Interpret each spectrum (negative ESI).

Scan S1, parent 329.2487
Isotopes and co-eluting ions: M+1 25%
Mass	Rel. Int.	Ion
59.014	63	C2H3O2-
71.014	5	C3H3O2-
83.050	4	C5H7O-
102.933	6
231.212	18	C17H27- loss of C5H6O2
278.886	4
283.264	12
285.259	51	C21H33- loss of CO2
325.184	26
329.249	100	precursor
Assignment: C22H33O2-; most likely C22H34O2 as [M-H]-. No structure assigned. Retention time: 659 s. Energy setting: 35.

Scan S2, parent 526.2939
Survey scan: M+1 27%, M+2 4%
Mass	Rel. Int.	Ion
59.014	4	C2H3O2-
78.959	8	O3P-
140.012	5	C2H7NO4P-
152.996	5	C3H6O5P-
196.038	3
214.048	7	C5H13NO6P-
285.259	10	C21H33-
329.248	100	C22H33O2-
333.256	2
526.291	15	precursor
Assignment: [M-H]- of LPE 22:5, C27H46NO7P (rule-based lipid annotation). Retention time: 659 s. Energy setting: 35.

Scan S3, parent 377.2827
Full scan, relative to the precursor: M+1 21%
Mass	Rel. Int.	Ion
70.937	1
78.959	100	O3P-
96.960	1
96.969	2
237.126	7	C10H22O4P-
295.782	1
324.870	1
377.282	38	precursor
Assignment: C20H42O4P-; most likely C20H43O4P as [M-H]-. No structure assigned. Likely class: Organic phosphoric acids and derivatives. Retention time: 668 s. Energy setting: 35.
Possible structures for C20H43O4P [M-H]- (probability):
0.29 didecyl hydrogen phosphate, CCCCCCCCCCOP(=O)(O)OCCCCCCCCCC
0.07 bis(3,7-dimethyloctyl) hydrogen phosphate, CC(C)CCCC(C)CCOP(=O)(O)OCCC(C)CCCC(C)C
0.05 bis(8-methylnonyl) hydrogen phosphate, CC(C)CCCCCCCOP(=O)(O)OCCCCCCCC(C)C
0.03 didecan-5-yl hydrogen phosphate, CCCCCC(CCCC)OP(=O)(O)OC(CCCC)CCCCC
0.56 none of these

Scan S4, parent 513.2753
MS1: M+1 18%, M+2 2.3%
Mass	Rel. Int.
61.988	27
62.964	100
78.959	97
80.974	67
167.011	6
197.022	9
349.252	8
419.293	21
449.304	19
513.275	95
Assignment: Not annotated. Retention time: 666 s. Energy setting: 35.

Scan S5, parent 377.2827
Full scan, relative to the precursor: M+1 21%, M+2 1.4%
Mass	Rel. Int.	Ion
51.989	1
73.029	2
78.959	100	O3P-
96.960	2
96.969	2
114.949	1
157.207	1
237.126	8	C10H22O4P-
331.255	2
377.282	38	precursor
Assignment: C20H42O4P-; most likely C20H43O4P as [M-H]-. No structure assigned. Likely class: Organic phosphoric acids and derivatives. Retention time: 652 s. Energy setting: 35.
Possible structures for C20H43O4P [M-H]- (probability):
0.29 didecyl hydrogen phosphate, CCCCCCCCCCOP(=O)(O)OCCCCCCCCCC
0.07 bis(3,7-dimethyloctyl) hydrogen phosphate, CC(C)CCCC(C)CCOP(=O)(O)OCCC(C)CCCC(C)C
0.05 bis(8-methylnonyl) hydrogen phosphate, CC(C)CCCCCCCOP(=O)(O)OCCCCCCCC(C)C
0.03 didecan-5-yl hydrogen phosphate, CCCCCC(CCCC)OP(=O)(O)OC(CCCC)CCCCC
0.56 none of these

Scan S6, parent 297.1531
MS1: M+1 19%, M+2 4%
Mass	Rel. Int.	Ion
62.964	1
79.957	1
119.050	1
155.988	1
170.004	2
183.012	61	C8H7O3S-
184.020	8	C8H8O3S-•
197.028	2
198.035	2
297.153	100	precursor
Assignment: C16H25O3S-; most likely C16H26O3S as [M-H]-. No structure assigned. Likely class: Benzene and substituted derivatives. Retention time: 663 s. Energy setting: 35.
Possible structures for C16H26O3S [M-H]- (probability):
0.19 4-decan-3-ylbenzenesulfonic acid, CCCCCCCC(CC)c1ccc(S(=O)(=O)O)cc1
0.07 4-decan-2-ylbenzenesulfonic acid, CCCCCCCCC(C)c1ccc(S(=O)(=O)O)cc1
0.05 4-decylbenzenesulfonic acid, CCCCCCCCCCc1ccc(S(=O)(=O)O)cc1
0.04 4-decan-5-ylbenzenesulfonic acid, CCCCCC(CCCC)c1ccc(S(=O)(=O)O)cc1
0.04 C10-LAS, CCCCCCC(CCC)c1ccc(S(=O)(=O)O)cc1
0.61 none of these

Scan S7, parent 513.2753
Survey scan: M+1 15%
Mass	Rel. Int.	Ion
61.988	8
62.964	93
78.959	100	O3P-
80.974	69	H2O3P-
167.011	6	C4H8O5P-
197.022	8
349.251	7	C18H38O4P-
419.293	21	C22H44O5P- loss of CH3O3P
449.303	19
513.274	92	precursor
Assignment: Formula only (level 4): C23H48O8P2, [M-H]-. Retention time: 661 s. Energy setting: 35.

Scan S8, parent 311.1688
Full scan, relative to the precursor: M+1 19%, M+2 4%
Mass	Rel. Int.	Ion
79.957	1
119.050	1
170.004	2
174.956	1
183.012	51	C8H7O3S-
184.020	7	C8H8O3S-•
197.027	2	C9H9O3S-
198.035	1
239.074	1
311.168	100	precursor
Assignment: The ion is C17H27O3S-. Likely class: Benzene and substituted derivatives. Retention time: 655 s. Energy setting: 35.

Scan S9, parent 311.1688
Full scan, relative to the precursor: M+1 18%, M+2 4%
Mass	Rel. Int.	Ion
79.957	1
119.050	1
170.004	1
183.012	47	C8H7O3S-
184.020	6	C8H8O3S-•
197.028	2	C9H9O3S-
198.035	1
225.059	1
255.233	1
311.169	100	precursor
Assignment: The ion is C17H27O3S-. Likely class: Benzene and substituted derivatives. Retention time: 671 s. Energy setting: 35.

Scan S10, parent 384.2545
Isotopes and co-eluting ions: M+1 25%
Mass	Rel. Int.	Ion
149.967	3
149.975	4
149.983	5
149.992	4
150.001	3
157.053	27	C10H7NO-•
258.792	3
340.241	4
340.264	100	C23H34NO- loss of CO2
384.254	70	precursor
Assignment: C24H34NO3-; most likely C24H35NO3 as [M-H]-. No structure assigned. Retention time: 653 s. Energy setting: 35.

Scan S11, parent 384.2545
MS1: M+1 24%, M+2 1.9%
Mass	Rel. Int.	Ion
65.949	1
157.053	27	C10H7NO-•
170.061	3
213.267	1
255.233	4
296.828	1
340.264	100	C23H34NO- loss of CO2
341.268	2
384.254	58	precursor
Assignment: C24H34NO3-; most likely C24H35NO3 as [M-H]-. No structure assigned. Retention time: 663 s. Energy setting: 35.

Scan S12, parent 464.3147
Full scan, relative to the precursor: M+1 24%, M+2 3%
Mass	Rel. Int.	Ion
78.959	53	O3P-
122.001	2	C2H5NO3P-
140.012	26	C2H7NO4P-
152.996	4	C3H6O5P-
166.027	1
196.038	35	C5H11NO5P-
265.254	2	C18H33O-
267.269	30	C18H35O-
403.262	5	C21H40O5P- loss of C2H7NO
464.315	100	precursor
Assignment: The ion is C23H47NO6P-. Likely class: Glycerophospholipids. Retention time: 655 s. Energy setting: 35.

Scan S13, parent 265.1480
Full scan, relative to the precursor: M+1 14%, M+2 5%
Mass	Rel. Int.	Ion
78.959	1
79.957	3
96.960	100	HO4S-
265.148	53	precursor
Assignment: C12H25O4S-; most likely C12H26O4S as [M-H]-. No structure assigned. Likely class: Organic sulfuric acids and derivatives. Retention time: 664 s. Energy setting: 35.
Possible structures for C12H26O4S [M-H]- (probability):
0.30 Dodecyl sulfate, CCCCCCCCCCCCOS(=O)(=O)O
0.06 dodecan-5-yl hydrogen sulfate, CCCCCCCC(CCCC)OS(=O)(=O)O
0.06 dodecan-6-yl hydrogen sulfate, CCCCCCC(CCCCC)OS(=O)(=O)O
0.05 2-methylundecyl hydrogen sulfate, CCCCCCCCCC(C)COS(=O)(=O)O
0.04 7-methylundecyl hydrogen sulfate, CCCCC(C)CCCCCCOS(=O)(=O)O
0.49 none of these

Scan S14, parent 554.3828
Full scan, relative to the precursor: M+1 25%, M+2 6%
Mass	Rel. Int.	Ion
78.959	84	O3P-
89.064	3
103.895	3
168.043	29	C4H11NO4P-
329.294	4
405.277	13	C21H42O5P-
420.909	4
432.292	4
443.748	4
494.361	100	C25H53NO6P- loss of C2H4O2
Assignment: The ion is C27H57NO8P-. Likely class: Glycerophospholipids. Retention time: 663 s. Energy setting: 35.

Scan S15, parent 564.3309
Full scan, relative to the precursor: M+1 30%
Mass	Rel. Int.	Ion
78.959	18	O3P-
100.933	3
141.960	2
152.996	4
168.043	3
224.070	12	C7H15NO5P-
242.080	4
244.010	2
279.233	100	C18H31O2-
504.310	32	C25H47NO7P- loss of C2H4O2
Assignment: Lipid: LPC 18:2 (C26H50NO7P, [M+HCOO]-). Double-bond position and branching are not determined. Retention time: 661 s. Energy setting: 35.

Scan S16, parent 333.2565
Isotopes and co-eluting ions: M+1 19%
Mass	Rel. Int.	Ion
62.964	5
78.959	13	O3P-
80.974	100	H2O3P-
333.256	63	precursor
Assignment: C18H38O3P-; most likely C18H39O3P as [M-H]-. No structure assigned. Retention time: 659 s. Energy setting: 35.
Possible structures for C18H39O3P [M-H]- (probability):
0.29 CCCCCCCCCCCCCCCCCCO[PH](=O)O
0.03 octadecan-3-yl dihydrogen phosphite, CCCCCCCCCCCCCCCC(CC)OP(O)O
0.03 CC(C)CCCCCCCCCCCCCCCOP(O)O (in silico)
0.65 none of these

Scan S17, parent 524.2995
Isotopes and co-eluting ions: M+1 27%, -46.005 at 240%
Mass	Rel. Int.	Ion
78.959	36	O3P-
96.969	4
149.987	2
149.995	1
152.995	100	C3H6O5P-
171.006	3	C3H8O6P-
283.243	1
327.233	3
437.267	22	C21H42O7P- loss of C3H5NO2
524.301	5	precursor
Assignment: Lipid LPS 18:0 (C24H48NO9P, [M-H]-), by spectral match. Retention time: 662 s. Energy setting: 35.

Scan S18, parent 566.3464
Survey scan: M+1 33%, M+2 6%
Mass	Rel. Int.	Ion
78.959	3
116.928	1
174.907	1
242.080	2
281.248	100	C18H33O2-
282.252	2
470.560	2
494.953	2
506.325	23	C25H49NO7P- loss of C2H4O2
518.839	1
Assignment: Level 3: LPC 18:1 | C26H52NO7P | [M+HCOO]-. Retention time: 669 s. Energy setting: 35.

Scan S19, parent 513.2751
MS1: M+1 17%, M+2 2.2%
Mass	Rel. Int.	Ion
62.964	95
78.959	100	O3P-
80.974	62	H2O3P-
167.011	5	C4H8O5P-
197.022	10
280.237	5
349.251	9	C18H38O4P-
419.293	24	C22H44O5P- loss of CH3O3P
449.303	16
513.275	89	precursor
Assignment: Level 4: C23H48O8P2 | [M-H]-. Retention time: 656 s. Energy setting: 35.

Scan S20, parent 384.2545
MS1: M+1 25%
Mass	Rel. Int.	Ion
157.053	26	C10H7NO-•
170.061	2
340.264	100	C23H34NO- loss of CO2
341.268	2
384.254	61	precursor
Assignment: C24H34NO3-; most likely C24H35NO3 as [M-H]-. No structure assigned. Retention time: 668 s. Energy setting: 35.

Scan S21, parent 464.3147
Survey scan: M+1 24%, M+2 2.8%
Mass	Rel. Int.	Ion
78.959	100	O3P-
122.001	5	C2H5NO3P-
140.012	27	C2H7NO4P-
152.996	6	C3H6O5P-
196.038	49	C5H11NO5P-
265.254	2
267.269	19	C18H35O-
281.248	3
403.262	2
464.315	84	precursor
Assignment: The ion is C23H47NO6P-. Retention time: 671 s. Energy setting: 35.

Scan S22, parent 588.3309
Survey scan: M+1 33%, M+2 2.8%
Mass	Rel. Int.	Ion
78.959	29	O3P-
152.996	6	C3H6O5P-
168.043	6	C4H11NO4P-
224.069	17	C7H15NO5P-
242.080	7	C7H17NO6P-
255.233	19	C16H31O2-
259.243	10	C19H31-
303.233	100	C20H31O2-
480.310	8	C23H47NO7P-
528.309	56	C27H47NO7P- loss of C2H4O2
Assignment: Level 3: LPC 20:4 | C28H50NO7P | [M+HCOO]-. Double-bond position and branching are not determined. Retention time: 657 s. Energy setting: 35.

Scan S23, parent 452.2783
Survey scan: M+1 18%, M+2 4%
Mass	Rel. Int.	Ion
78.959	10	O3P-
140.012	4
152.995	2
196.038	10	C5H11NO5P-
214.048	2
255.233	100	C16H31O2-
256.236	3
284.267	1
452.278	19	precursor
Assignment: [M-H]- of LPE 16:0, C21H44NO7P (rule-based lipid annotation). The spectrum gives chain length, not branching or attachment site. Retention time: 665 s. Energy setting: 35.

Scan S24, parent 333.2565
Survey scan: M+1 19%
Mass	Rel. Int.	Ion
62.964	5
78.959	13	O3P-
80.974	100	H2O3P-
303.233	1
333.256	60	precursor
Assignment: C18H38O3P-; most likely C18H39O3P as [M-H]-. No structure assigned. Retention time: 654 s. Energy setting: 35.
Possible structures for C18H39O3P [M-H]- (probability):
0.29 CCCCCCCCCCCCCCCCCCO[PH](=O)O
0.03 octadecan-3-yl dihydrogen phosphite, CCCCCCCCCCCCCCCC(CC)OP(O)O
0.03 CC(C)CCCCCCCCCCCCCCCOP(O)O (in silico)
0.65 none of these

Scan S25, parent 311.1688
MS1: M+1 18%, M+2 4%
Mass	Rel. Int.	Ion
79.957	1
119.050	1
170.004	1
183.012	42	C8H7O3S-
184.020	5	C8H8O3S-•
197.028	2	C9H9O3S-
198.035	1
239.075	1
311.168	100	precursor
Assignment: The ion is C17H27O3S-. Likely class: Benzene and substituted derivatives. Retention time: 666 s. Energy setting: 35.

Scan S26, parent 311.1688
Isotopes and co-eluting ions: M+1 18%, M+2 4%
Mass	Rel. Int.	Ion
79.957	1
119.050	1
146.961	1
170.004	2
174.956	1
183.012	51	C8H7O3S-
184.020	7	C8H8O3S-•
197.028	2	C9H9O3S-
198.035	1
311.168	100	precursor
Assignment: The ion is C17H27O3S-. Likely class: Benzene and substituted derivatives. Retention time: 661 s. Energy setting: 35.

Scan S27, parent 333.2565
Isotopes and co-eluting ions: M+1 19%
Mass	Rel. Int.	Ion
62.964	6
78.959	14	O3P-
80.974	100	H2O3P-
325.184	2
333.256	59	precursor
Assignment: C18H38O3P-; most likely C18H39O3P as [M-H]-. No structure assigned. Retention time: 664 s. Energy setting: 35.
Possible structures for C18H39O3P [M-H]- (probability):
0.29 CCCCCCCCCCCCCCCCCCO[PH](=O)O
0.03 octadecan-3-yl dihydrogen phosphite, CCCCCCCCCCCCCCCC(CC)OP(O)O
0.03 CC(C)CCCCCCCCCCCCCCCOP(O)O (in silico)
0.65 none of these

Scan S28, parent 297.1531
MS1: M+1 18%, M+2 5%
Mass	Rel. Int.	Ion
62.964	1
79.957	2
119.050	1
170.004	1
183.012	60	C8H7O3S-
184.020	8	C8H8O3S-•
197.028	2
198.035	1
297.153	100	precursor
Assignment: C16H25O3S-; most likely C16H26O3S as [M-H]-. No structure assigned. Retention time: 668 s. Energy setting: 35.
Possible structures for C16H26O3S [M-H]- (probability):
0.19 4-decan-3-ylbenzenesulfonic acid, CCCCCCCC(CC)c1ccc(S(=O)(=O)O)cc1
0.07 4-decan-2-ylbenzenesulfonic acid, CCCCCCCCC(C)c1ccc(S(=O)(=O)O)cc1
0.05 4-decylbenzenesulfonic acid, CCCCCCCCCCc1ccc(S(=O)(=O)O)cc1
0.04 4-decan-5-ylbenzenesulfonic acid, CCCCCC(CCCC)c1ccc(S(=O)(=O)O)cc1
0.04 C10-LAS, CCCCCCC(CCC)c1ccc(S(=O)(=O)O)cc1
0.61 none of these

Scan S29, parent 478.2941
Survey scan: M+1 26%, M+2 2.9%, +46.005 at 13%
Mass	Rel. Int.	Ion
78.959	3
140.012	2
196.038	1
214.048	3
281.248	100	C18H33O2-
282.252	2
478.294	9	precursor
Assignment: [M-H]- of LPE 18:1, C23H46NO7P (rule-based lipid annotation). Double-bond position and branching are not determined. Retention time: 666 s. Energy setting: 35.

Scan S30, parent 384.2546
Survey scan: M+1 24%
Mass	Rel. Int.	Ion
99.926	2
112.985	2
116.928	2
157.053	29	C10H7NO-•
158.061	2
170.061	3
263.328	2
340.241	4
340.264	100	C23H34NO- loss of CO2
384.254	57	precursor
Assignment: C24H34NO3-; most likely C24H35NO3 as [M-H]-. No structure assigned. Retention time: 658 s. Energy setting: 35.

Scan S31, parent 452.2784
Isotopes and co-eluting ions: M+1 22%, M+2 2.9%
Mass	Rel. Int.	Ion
78.959	4	O3P-
140.011	2
196.038	1
214.048	2
255.233	100	C16H31O2-
256.236	2
284.267	2
452.278	8	precursor
Assignment: [M-H]- of LPE 16:0, C21H44NO7P (rule-based lipid annotation). Retention time: 660 s. Energy setting: 35.

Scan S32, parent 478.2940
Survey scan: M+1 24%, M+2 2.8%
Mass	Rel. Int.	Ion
78.959	4	O3P-
140.011	2
196.038	2
214.048	3
281.248	100	C18H33O2-
281.285	1
282.252	2
311.168	1
478.294	9	precursor
Assignment: Lipid: LPE 18:1 (C23H46NO7P, [M-H]-). The chain is known only by its carbons and double bonds. Retention time: 671 s. Energy setting: 35.

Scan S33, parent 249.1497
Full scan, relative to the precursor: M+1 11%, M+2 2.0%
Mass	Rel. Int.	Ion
79.957	30
112.985	15
165.094	4
187.799	4
205.160	68	C14H21O- loss of CO2
249.150	100	precursor
Assignment: C15H21O3-; most likely C15H22O3 as [M-H]-. No structure assigned. Retention time: 670 s. Energy setting: 35.
Possible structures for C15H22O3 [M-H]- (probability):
0.24 3,5-Di-Tert-Butyl-4-Hydroxybenzoic Acid, CC(C)(C)c1cc(C(=O)O)cc(C(C)(C)C)c1O
0.06 3,5-ditert-butyl-2-hydroxybenzoic acid, CC(C)(C)c1cc(C(=O)O)c(O)c(C(C)(C)C)c1
0.70 none of these

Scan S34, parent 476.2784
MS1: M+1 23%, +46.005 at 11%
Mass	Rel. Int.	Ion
78.959	16	O3P-
140.011	6	C2H7NO4P-
152.995	2
196.038	14	C5H11NO5P-
214.048	3
279.233	100	C18H31O2-
280.236	2
311.168	3
476.278	21	precursor
Assignment: Level 3: LPE 18:2 | C23H44NO7P | [M-H]-. Retention time: 661 s. Energy setting: 35.

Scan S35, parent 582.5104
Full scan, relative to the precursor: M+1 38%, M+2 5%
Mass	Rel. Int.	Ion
78.959	8
237.222	44	C16H29O-
254.249	17	C16H32NO-
255.232	15	C16H31O2-
263.238	11	C18H31O-
280.264	86	C18H34NO-
296.260	19	C18H34NO2-
297.280	8	C19H37O2-
506.493	11	C33H64NO2- loss of C2H4O3
536.505	100	C34H66NO3- loss of CH2O2
Assignment: The ion is C35H68NO5-. Likely class: Sphingolipids. Retention time: 656 s. Energy setting: 35.

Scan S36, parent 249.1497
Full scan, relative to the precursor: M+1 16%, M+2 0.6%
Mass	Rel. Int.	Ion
79.957	6
112.985	3
123.127	1
135.039	1
189.128	3	C13H17O- loss of C2H4O2
190.202	1
205.159	73	C14H21O- loss of CO2
249.149	100	precursor
Assignment: C15H21O3-; most likely C15H22O3 as [M-H]-. No structure assigned. Retention time: 664 s. Energy setting: 35.
Possible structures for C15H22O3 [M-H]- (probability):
0.24 3,5-Di-Tert-Butyl-4-Hydroxybenzoic Acid, CC(C)(C)c1cc(C(=O)O)cc(C(C)(C)C)c1O
0.06 3,5-ditert-butyl-2-hydroxybenzoic acid, CC(C)(C)c1cc(C(=O)O)c(O)c(C(C)(C)C)c1
0.70 none of these

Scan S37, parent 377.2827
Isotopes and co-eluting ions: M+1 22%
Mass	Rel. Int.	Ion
56.983	1
78.959	100	O3P-
80.965	2
96.969	2
107.028	1
133.103	1
237.126	7	C10H22O4P-
241.216	2
309.363	1
377.282	35	precursor
Assignment: C20H42O4P-; most likely C20H43O4P as [M-H]-. No structure assigned. Retention time: 663 s. Energy setting: 35.
Possible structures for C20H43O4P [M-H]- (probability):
0.29 didecyl hydrogen phosphate, CCCCCCCCCCOP(=O)(O)OCCCCCCCCCC
0.07 bis(3,7-dimethyloctyl) hydrogen phosphate, CC(C)CCCC(C)CCOP(=O)(O)OCCC(C)CCCC(C)C
0.05 bis(8-methylnonyl) hydrogen phosphate, CC(C)CCCCCCCOP(=O)(O)OCCCCCCCC(C)C
0.03 didecan-5-yl hydrogen phosphate, CCCCCC(CCCC)OP(=O)(O)OC(CCCC)CCCCC
0.56 none of these

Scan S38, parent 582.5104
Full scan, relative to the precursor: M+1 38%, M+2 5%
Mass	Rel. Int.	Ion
78.959	12
100.933	15
130.944	13
212.867	7
237.222	42	C16H29O-
254.249	16	C16H32NO-
255.233	12	C16H31O2-
263.238	15	C18H31O-
280.265	76	C18H34NO-
536.505	100	C34H66NO3- loss of CH2O2
Assignment: The ion is C35H68NO5-. Retention time: 661 s. Energy setting: 35.

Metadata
Species: Homo sapiens
MS platform: Thermo Fusion Tribrid Orbitrap
Sample: clinical group: ulcerative colitis; material: colon biopsy; treatment: after FMT-AID; factor: Post-FMT; sample source: Biopsy; chromatography: Reversed phase; ACQUITY UPLC CSH C18 (100 x 1 mm, 1.7 um)
Study: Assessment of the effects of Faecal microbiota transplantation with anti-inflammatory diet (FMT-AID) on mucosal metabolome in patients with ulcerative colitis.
